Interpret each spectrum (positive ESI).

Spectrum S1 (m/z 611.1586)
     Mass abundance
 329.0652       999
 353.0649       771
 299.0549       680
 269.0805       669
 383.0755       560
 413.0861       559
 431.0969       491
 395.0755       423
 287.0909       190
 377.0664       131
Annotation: The ion is C27H31O16+. Likely class: Flavonoids. (p = 1.00). Retention time: 3.5 min.
Annotated peaks: 431.0969 = C21H19O10+; 413.0861 = C21H17O9+; 383.0755 = C20H15O8+; 353.0649 = C19H13O7+; 329.0652 = C17H13O7+; 299.0549 = C16H11O6+; 287.0909 = C16H15O5+; 269.0805 = C16H13O4+

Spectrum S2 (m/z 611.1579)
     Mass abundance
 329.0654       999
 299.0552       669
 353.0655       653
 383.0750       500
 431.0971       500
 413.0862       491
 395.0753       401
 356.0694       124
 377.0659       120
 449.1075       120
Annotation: The ion is C27H31O16+. (p = 1.00). Retention time: 3.5 min.
Annotated peaks: 449.1075 = C21H21O11+; 431.0971 = C21H19O10+; 413.0862 = C21H17O9+; 383.0750 = C20H15O8+; 353.0655 = C19H13O7+; 329.0654 = C17H13O7+; 299.0552 = C16H11O6+

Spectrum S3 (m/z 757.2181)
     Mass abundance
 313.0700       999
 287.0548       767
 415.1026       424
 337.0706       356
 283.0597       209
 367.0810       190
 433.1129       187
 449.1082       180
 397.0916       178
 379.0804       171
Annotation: The ion is C33H41O20+. (p = 1.00). Retention time: 3.6 min.
Annotated peaks: 449.1082 = C21H21O11+; 433.1129 = C21H21O10+; 415.1026 = C21H19O9+; 397.0916 = C21H17O8+; 379.0804 = C21H15O7+; 367.0810 = C20H15O7+; 337.0706 = C19H13O6+; 313.0700 = C17H13O6+; 287.0548 = C15H11O6+; 283.0597 = C16H11O5+

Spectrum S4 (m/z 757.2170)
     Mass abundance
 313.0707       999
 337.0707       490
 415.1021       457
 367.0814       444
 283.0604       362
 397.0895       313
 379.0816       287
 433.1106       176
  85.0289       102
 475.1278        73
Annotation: The ion is C33H41O20+. (p = 1.00). Retention time: 3.7 min.
Annotated peaks: 475.1278 = C16H27O16+; 415.1021 = C21H19O9+; 379.0816 = C21H15O7+; 367.0814 = C20H15O7+; 337.0707 = C19H13O6+; 313.0707 = C17H13O6+; 283.0604 = C16H11O5+; 85.0289 = C4H5O2+

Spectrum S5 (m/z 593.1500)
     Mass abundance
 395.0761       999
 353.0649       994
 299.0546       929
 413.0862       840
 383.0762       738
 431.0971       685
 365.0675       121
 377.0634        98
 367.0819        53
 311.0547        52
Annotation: The ion is C27H29O15+. (p = 1.00). Retention time: 3.7 min.
Annotated peaks: 431.0971 = C21H19O10+; 413.0862 = C21H17O9+; 395.0761 = C21H15O8+; 383.0762 = C20H15O8+; 367.0819 = C20H15O7+; 365.0675 = C20H13O7+; 353.0649 = C19H13O7+; 311.0547 = C17H11O6+; 299.0546 = C16H11O6+

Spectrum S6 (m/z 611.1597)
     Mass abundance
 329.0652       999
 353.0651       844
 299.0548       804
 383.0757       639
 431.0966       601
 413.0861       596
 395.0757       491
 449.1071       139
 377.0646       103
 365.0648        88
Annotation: The ion is C27H31O16+. (p = 1.00). Retention time: 3.8 min.
Annotated peaks: 449.1071 = C21H21O11+; 431.0966 = C21H19O10+; 413.0861 = C21H17O9+; 383.0757 = C20H15O8+; 353.0651 = C19H13O7+; 329.0652 = C17H13O7+; 299.0548 = C16H11O6+

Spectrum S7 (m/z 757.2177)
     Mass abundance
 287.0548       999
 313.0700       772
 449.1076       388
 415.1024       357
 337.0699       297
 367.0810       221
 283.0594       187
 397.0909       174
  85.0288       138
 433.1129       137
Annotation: The ion is C33H41O20+. (p = 1.00). Retention time: 3.6 min.
Annotated peaks: 449.1076 = C21H21O11+; 433.1129 = C21H21O10+; 415.1024 = C21H19O9+; 397.0909 = C21H17O8+; 367.0810 = C20H15O7+; 337.0699 = C19H13O6+; 313.0700 = C17H13O6+; 287.0548 = C15H11O6+; 283.0594 = C16H11O5+; 85.0288 = C4H5O2+

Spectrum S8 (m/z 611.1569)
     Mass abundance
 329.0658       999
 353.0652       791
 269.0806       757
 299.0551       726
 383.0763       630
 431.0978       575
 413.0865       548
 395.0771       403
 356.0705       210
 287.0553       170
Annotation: The ion is C27H31O16+. (p = 1.00). Retention time: 3.6 min.
Annotated peaks: 431.0978 = C21H19O10+; 413.0865 = C21H17O9+; 383.0763 = C20H15O8+; 353.0652 = C19H13O7+; 329.0658 = C17H13O7+; 299.0551 = C16H11O6+; 287.0553 = C15H11O6+; 269.0806 = C16H13O4+

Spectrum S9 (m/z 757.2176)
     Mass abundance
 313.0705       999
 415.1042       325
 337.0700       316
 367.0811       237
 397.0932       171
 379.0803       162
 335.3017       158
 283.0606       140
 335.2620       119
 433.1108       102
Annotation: The ion is C33H41O20+. Likely class: Flavonoids. (p = 1.00). Retention time: 3.5 min.
Annotated peaks: 415.1042 = C21H19O9+; 397.0932 = C21H17O8+; 379.0803 = C21H15O7+; 367.0811 = C20H15O7+; 337.0700 = C19H13O6+; 313.0705 = C17H13O6+; 283.0606 = C16H11O5+

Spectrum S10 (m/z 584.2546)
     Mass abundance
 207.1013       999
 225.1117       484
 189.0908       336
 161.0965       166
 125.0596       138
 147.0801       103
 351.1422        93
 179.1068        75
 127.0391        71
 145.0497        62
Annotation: Ion C24H42NO15+, likely [M+NH4]+ of C24H38O15; structure open. (p = 0.94). Retention time: 3.6 min.
Annotated peaks: 225.1117 = C12H17O4+; 207.1013 = C12H15O3+; 189.0908 = C12H13O2+; 179.1068 = C11H15O2+; 161.0965 = C11H13O+; 147.0801 = C10H11O+; 145.0497 = C6H9O4+; 127.0391 = C6H7O3+; 125.0596 = C7H9O2+

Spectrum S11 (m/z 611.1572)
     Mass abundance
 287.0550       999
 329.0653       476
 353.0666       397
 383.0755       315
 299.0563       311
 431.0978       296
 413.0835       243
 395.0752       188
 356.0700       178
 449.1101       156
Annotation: The ion is C27H31O16+. (p = 1.00). Retention time: 3.7 min.
Annotated peaks: 449.1101 = C21H21O11+; 431.0978 = C21H19O10+; 383.0755 = C20H15O8+; 353.0666 = C19H13O7+; 329.0653 = C17H13O7+; 299.0563 = C16H11O6+; 287.0550 = C15H11O6+

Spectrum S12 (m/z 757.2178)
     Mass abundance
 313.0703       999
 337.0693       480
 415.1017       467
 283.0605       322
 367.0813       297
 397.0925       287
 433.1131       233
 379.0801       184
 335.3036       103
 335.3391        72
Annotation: The ion is C33H41O20+. Likely class: Flavonoids. (p = 1.00). Retention time: 3.7 min.
Annotated peaks: 433.1131 = C21H21O10+; 415.1017 = C21H19O9+; 397.0925 = C21H17O8+; 379.0801 = C21H15O7+; 367.0813 = C20H15O7+; 337.0693 = C19H13O6+; 313.0703 = C17H13O6+; 283.0605 = C16H11O5+

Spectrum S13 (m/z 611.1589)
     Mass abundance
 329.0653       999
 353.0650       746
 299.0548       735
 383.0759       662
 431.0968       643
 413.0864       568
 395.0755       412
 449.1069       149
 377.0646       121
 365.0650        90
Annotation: The ion is C27H31O16+. Likely class: Flavonoids. (p = 1.00). Retention time: 3.8 min.
Annotated peaks: 449.1069 = C21H21O11+; 431.0968 = C21H19O10+; 413.0864 = C21H17O9+; 383.0759 = C20H15O8+; 353.0650 = C19H13O7+; 329.0653 = C17H13O7+; 299.0548 = C16H11O6+

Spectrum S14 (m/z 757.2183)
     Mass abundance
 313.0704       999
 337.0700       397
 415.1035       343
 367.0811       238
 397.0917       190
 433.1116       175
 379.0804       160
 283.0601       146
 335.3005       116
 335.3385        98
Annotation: The ion is C33H41O20+. (p = 1.00). Retention time: 3.6 min.
Annotated peaks: 433.1116 = C21H21O10+; 415.1035 = C21H19O9+; 397.0917 = C21H17O8+; 379.0804 = C21H15O7+; 367.0811 = C20H15O7+; 337.0700 = C19H13O6+; 313.0704 = C17H13O6+; 283.0601 = C16H11O5+

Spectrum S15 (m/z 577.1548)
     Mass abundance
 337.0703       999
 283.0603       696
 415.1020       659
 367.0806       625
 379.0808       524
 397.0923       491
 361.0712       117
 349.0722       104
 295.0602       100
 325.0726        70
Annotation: The ion is C27H29O14+. (p = 1.00). Retention time: 3.8 min.
Annotated peaks: 415.1020 = C21H19O9+; 397.0923 = C21H17O8+; 379.0808 = C21H15O7+; 367.0806 = C20H15O7+; 349.0722 = C20H13O6+; 337.0703 = C19H13O6+; 325.0726 = C18H13O6+; 295.0602 = C17H11O5+; 283.0603 = C16H11O5+

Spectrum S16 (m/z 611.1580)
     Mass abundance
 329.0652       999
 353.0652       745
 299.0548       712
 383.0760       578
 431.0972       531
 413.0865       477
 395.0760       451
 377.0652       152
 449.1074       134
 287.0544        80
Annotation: The ion is C27H31O16+. Likely class: Flavonoids. (p = 1.00). Retention time: 3.7 min.
Annotated peaks: 449.1074 = C21H21O11+; 431.0972 = C21H19O10+; 413.0865 = C21H17O9+; 383.0760 = C20H15O8+; 353.0652 = C19H13O7+; 329.0652 = C17H13O7+; 299.0548 = C16H11O6+; 287.0544 = C15H11O6+

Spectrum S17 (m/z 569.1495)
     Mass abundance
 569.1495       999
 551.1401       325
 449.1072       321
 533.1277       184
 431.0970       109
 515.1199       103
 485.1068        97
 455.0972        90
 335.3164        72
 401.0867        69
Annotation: The ion is C25H29O15+. (p = 0.96). Retention time: 3.7 min.
Annotated peaks: 569.1495 = C25H29O15+ (precursor); 551.1401 = C25H27O14+ (loss of H2O); 533.1277 = C25H25O13+ (loss of 2 H2O); 515.1199 = C25H23O12+ (loss of 3 H2O); 485.1068 = C24H21O11+ (loss of CH8O4); 455.0972 = C23H19O10+; 449.1072 = C21H21O11+; 431.0970 = C21H19O10+; 401.0867 = C20H17O9+

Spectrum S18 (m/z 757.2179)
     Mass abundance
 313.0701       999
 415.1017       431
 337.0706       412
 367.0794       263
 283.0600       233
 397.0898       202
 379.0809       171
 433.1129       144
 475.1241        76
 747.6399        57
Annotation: The ion is C33H41O20+. Likely class: Flavonoids. (p = 1.00). Retention time: 3.6 min.
Annotated peaks: 475.1241 = C23H23O11+; 433.1129 = C21H21O10+; 415.1017 = C21H19O9+; 379.0809 = C21H15O7+; 337.0706 = C19H13O6+; 313.0701 = C17H13O6+; 283.0600 = C16H11O5+

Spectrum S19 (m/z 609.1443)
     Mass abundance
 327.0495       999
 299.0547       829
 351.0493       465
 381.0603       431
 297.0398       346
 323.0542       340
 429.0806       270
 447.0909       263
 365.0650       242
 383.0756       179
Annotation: The ion is C27H29O16+. (p = 1.00). Retention time: 3.7 min.
Annotated peaks: 447.0909 = C21H19O11+; 429.0806 = C21H17O10+; 383.0756 = C20H15O8+; 381.0603 = C20H13O8+; 365.0650 = C20H13O7+; 351.0493 = C19H11O7+; 327.0495 = C17H11O7+; 323.0542 = C18H11O6+; 299.0547 = C16H11O6+; 297.0398 = C16H9O6+

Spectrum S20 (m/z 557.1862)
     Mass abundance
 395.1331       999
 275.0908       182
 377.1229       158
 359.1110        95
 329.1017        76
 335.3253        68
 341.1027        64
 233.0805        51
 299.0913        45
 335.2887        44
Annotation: Ion C25H33O14+, likely [M+H]+ of C25H32O14; structure open. (p = 0.97). Retention time: 3.6 min.
Annotated peaks: 395.1331 = C19H23O9+; 377.1229 = C19H21O8+; 359.1110 = C19H19O7+; 329.1017 = C18H17O6+; 299.0913 = C17H15O5+; 275.0908 = C15H15O5+; 233.0805 = C13H13O4+

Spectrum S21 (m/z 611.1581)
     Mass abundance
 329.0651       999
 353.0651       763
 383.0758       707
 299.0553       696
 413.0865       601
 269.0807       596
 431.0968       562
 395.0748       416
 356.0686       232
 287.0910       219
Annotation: The ion is C27H31O16+. (p = 1.00). Retention time: 3.6 min.
Annotated peaks: 431.0968 = C21H19O10+; 413.0865 = C21H17O9+; 383.0758 = C20H15O8+; 353.0651 = C19H13O7+; 329.0651 = C17H13O7+; 299.0553 = C16H11O6+; 287.0910 = C16H15O5+; 269.0807 = C16H13O4+

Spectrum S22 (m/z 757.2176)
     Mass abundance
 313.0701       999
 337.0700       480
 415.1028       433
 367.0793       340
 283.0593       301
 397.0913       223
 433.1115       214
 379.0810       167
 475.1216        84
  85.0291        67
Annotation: The ion is C33H41O20+. Likely class: Flavonoids. (p = 1.00). Retention time: 3.7 min.
Annotated peaks: 475.1216 = C23H23O11+; 433.1115 = C21H21O10+; 415.1028 = C21H19O9+; 397.0913 = C21H17O8+; 379.0810 = C21H15O7+; 337.0700 = C19H13O6+; 313.0701 = C17H13O6+; 283.0593 = C16H11O5+; 85.0291 = C4H5O2+

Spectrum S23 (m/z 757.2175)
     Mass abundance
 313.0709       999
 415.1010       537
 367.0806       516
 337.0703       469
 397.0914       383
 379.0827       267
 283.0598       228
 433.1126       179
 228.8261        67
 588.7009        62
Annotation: The ion is C33H41O20+. Likely class: Flavonoids. (p = 1.00). Retention time: 3.7 min.
Annotated peaks: 433.1126 = C21H21O10+; 415.1010 = C21H19O9+; 397.0914 = C21H17O8+; 379.0827 = C21H15O7+; 367.0806 = C20H15O7+; 337.0703 = C19H13O6+; 313.0709 = C17H13O6+; 283.0598 = C16H11O5+

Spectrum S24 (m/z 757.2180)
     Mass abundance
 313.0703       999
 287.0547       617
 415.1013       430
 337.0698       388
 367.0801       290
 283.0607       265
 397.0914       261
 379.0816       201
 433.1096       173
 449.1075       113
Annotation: The ion is C33H41O20+. (p = 1.00). Retention time: 3.6 min.
Annotated peaks: 449.1075 = C21H21O11+; 415.1013 = C21H19O9+; 397.0914 = C21H17O8+; 379.0816 = C21H15O7+; 367.0801 = C20H15O7+; 337.0698 = C19H13O6+; 313.0703 = C17H13O6+; 287.0547 = C15H11O6+; 283.0607 = C16H11O5+

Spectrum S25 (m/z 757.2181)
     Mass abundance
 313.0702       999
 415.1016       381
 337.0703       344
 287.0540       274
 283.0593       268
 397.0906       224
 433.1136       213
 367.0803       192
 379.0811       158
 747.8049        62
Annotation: The ion is C33H41O20+. Likely class: Flavonoids. (p = 1.00). Retention time: 3.6 min.
Annotated peaks: 433.1136 = C21H21O10+; 415.1016 = C21H19O9+; 397.0906 = C21H17O8+; 379.0811 = C21H15O7+; 367.0803 = C20H15O7+; 337.0703 = C19H13O6+; 313.0702 = C17H13O6+; 287.0540 = C15H11O6+; 283.0593 = C16H11O5+

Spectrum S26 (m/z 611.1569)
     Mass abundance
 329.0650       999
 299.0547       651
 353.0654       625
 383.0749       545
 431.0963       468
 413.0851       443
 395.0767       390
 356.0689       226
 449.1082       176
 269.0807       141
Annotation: The ion is C27H31O16+. (p = 1.00). Retention time: 3.6 min.
Annotated peaks: 449.1082 = C21H21O11+; 431.0963 = C21H19O10+; 413.0851 = C21H17O9+; 383.0749 = C20H15O8+; 353.0654 = C19H13O7+; 329.0650 = C17H13O7+; 299.0547 = C16H11O6+; 269.0807 = C16H13O4+

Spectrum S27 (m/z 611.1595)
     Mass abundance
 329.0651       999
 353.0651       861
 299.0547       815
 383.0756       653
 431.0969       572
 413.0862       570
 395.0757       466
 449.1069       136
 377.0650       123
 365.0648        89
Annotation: The ion is C27H31O16+. (p = 1.00). Retention time: 3.7 min.
Annotated peaks: 449.1069 = C21H21O11+; 431.0969 = C21H19O10+; 413.0862 = C21H17O9+; 383.0756 = C20H15O8+; 353.0651 = C19H13O7+; 329.0651 = C17H13O7+; 299.0547 = C16H11O6+

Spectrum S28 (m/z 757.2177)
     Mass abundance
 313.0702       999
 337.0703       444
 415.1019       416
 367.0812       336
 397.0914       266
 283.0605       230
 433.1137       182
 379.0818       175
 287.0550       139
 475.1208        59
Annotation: The ion is C33H41O20+. (p = 1.00). Retention time: 3.7 min.
Annotated peaks: 433.1137 = C21H21O10+; 415.1019 = C21H19O9+; 397.0914 = C21H17O8+; 379.0818 = C21H15O7+; 367.0812 = C20H15O7+; 337.0703 = C19H13O6+; 313.0702 = C17H13O6+; 287.0550 = C15H11O6+; 283.0605 = C16H11O5+

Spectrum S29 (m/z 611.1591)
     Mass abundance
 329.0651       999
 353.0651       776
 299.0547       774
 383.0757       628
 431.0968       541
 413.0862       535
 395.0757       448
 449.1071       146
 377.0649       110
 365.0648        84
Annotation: The ion is C27H31O16+. (p = 1.00). Retention time: 3.7 min.
Annotated peaks: 449.1071 = C21H21O11+; 431.0968 = C21H19O10+; 413.0862 = C21H17O9+; 383.0757 = C20H15O8+; 353.0651 = C19H13O7+; 329.0651 = C17H13O7+; 299.0547 = C16H11O6+

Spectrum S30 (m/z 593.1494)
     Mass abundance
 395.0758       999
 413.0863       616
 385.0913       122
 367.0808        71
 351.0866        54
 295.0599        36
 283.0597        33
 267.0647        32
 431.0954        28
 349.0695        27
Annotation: Ion C27H29O15+, likely [M+H]+ of C27H28O15; structure open. (p = 0.90). Retention time: 3.5 min.
Annotated peaks: 413.0863 = C21H17O9+; 395.0758 = C21H15O8+; 385.0913 = C20H17O8+; 367.0808 = C20H15O7+; 351.0866 = C20H15O6+

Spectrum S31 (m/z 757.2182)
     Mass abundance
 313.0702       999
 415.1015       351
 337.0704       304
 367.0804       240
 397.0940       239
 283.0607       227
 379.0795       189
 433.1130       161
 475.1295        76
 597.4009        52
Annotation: The ion is C33H41O20+. Likely class: Flavonoids. (p = 1.00). Retention time: 3.6 min.
Annotated peaks: 475.1295 = C16H27O16+; 433.1130 = C21H21O10+; 415.1015 = C21H19O9+; 397.0940 = C21H17O8+; 367.0804 = C20H15O7+; 337.0704 = C19H13O6+; 313.0702 = C17H13O6+; 283.0607 = C16H11O5+

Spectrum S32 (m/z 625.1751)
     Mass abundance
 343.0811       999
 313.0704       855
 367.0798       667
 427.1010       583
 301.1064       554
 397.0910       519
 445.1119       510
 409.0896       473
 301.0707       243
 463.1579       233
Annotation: The ion is C28H33O16+. Likely class: Flavonoids. (p = 1.00). Retention time: 3.8 min.
Annotated peaks: 463.1579 = C23H27O10+; 445.1119 = C22H21O10+; 427.1010 = C22H19O9+; 397.0910 = C21H17O8+; 367.0798 = C20H15O7+; 343.0811 = C18H15O7+; 313.0704 = C17H13O6+; 301.1064 = C17H17O5+; 301.0707 = C16H13O6+

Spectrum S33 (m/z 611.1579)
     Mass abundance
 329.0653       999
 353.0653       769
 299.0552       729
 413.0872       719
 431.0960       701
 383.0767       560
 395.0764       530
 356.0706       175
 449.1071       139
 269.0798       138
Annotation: The ion is C27H31O16+. (p = 1.00). Retention time: 3.8 min.
Annotated peaks: 449.1071 = C21H21O11+; 431.0960 = C21H19O10+; 413.0872 = C21H17O9+; 383.0767 = C20H15O8+; 353.0653 = C19H13O7+; 329.0653 = C17H13O7+; 299.0552 = C16H11O6+; 269.0798 = C16H13O4+

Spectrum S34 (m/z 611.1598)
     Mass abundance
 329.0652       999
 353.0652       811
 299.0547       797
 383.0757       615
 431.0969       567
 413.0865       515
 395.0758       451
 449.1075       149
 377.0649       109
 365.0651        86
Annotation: The ion is C27H31O16+. (p = 1.00). Retention time: 3.7 min.
Annotated peaks: 449.1075 = C21H21O11+; 431.0969 = C21H19O10+; 413.0865 = C21H17O9+; 383.0757 = C20H15O8+; 353.0652 = C19H13O7+; 329.0652 = C17H13O7+; 299.0547 = C16H11O6+

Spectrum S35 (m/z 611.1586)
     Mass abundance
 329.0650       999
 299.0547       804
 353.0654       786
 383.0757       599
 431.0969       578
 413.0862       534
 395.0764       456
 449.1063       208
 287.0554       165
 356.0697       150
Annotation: The ion is C27H31O16+. Likely class: Flavonoids. (p = 1.00). Retention time: 3.5 min.
Annotated peaks: 449.1063 = C21H21O11+; 431.0969 = C21H19O10+; 413.0862 = C21H17O9+; 383.0757 = C20H15O8+; 353.0654 = C19H13O7+; 329.0650 = C17H13O7+; 299.0547 = C16H11O6+; 287.0554 = C15H11O6+

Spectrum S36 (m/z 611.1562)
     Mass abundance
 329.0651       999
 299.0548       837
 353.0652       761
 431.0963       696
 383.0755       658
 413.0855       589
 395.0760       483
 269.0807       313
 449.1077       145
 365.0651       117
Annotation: The ion is C27H31O16+. Likely class: Flavonoids. (p = 1.00). Retention time: 3.5 min.
Annotated peaks: 449.1077 = C21H21O11+; 431.0963 = C21H19O10+; 413.0855 = C21H17O9+; 383.0755 = C20H15O8+; 353.0652 = C19H13O7+; 329.0651 = C17H13O7+; 299.0548 = C16H11O6+; 269.0807 = C16H13O4+

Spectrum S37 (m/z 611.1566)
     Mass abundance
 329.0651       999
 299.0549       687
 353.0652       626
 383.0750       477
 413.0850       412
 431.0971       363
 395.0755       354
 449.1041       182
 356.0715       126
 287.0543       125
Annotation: The ion is C27H31O16+. (p = 1.00). Retention time: 3.7 min.
Annotated peaks: 431.0971 = C21H19O10+; 413.0850 = C21H17O9+; 383.0750 = C20H15O8+; 353.0652 = C19H13O7+; 329.0651 = C17H13O7+; 299.0549 = C16H11O6+; 287.0543 = C15H11O6+

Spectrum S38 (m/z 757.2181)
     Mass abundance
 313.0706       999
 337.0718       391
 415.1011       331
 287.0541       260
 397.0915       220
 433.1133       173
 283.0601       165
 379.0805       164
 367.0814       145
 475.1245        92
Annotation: The ion is C33H41O20+. (p = 1.00). Retention time: 3.5 min.
Annotated peaks: 475.1245 = C23H23O11+; 433.1133 = C21H21O10+; 415.1011 = C21H19O9+; 397.0915 = C21H17O8+; 379.0805 = C21H15O7+; 367.0814 = C20H15O7+; 337.0718 = C19H13O6+; 313.0706 = C17H13O6+; 287.0541 = C15H11O6+; 283.0601 = C16H11O5+

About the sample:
Sample origin: Aloe vera
Mass spectrometer: Orbitrap Fusion
Run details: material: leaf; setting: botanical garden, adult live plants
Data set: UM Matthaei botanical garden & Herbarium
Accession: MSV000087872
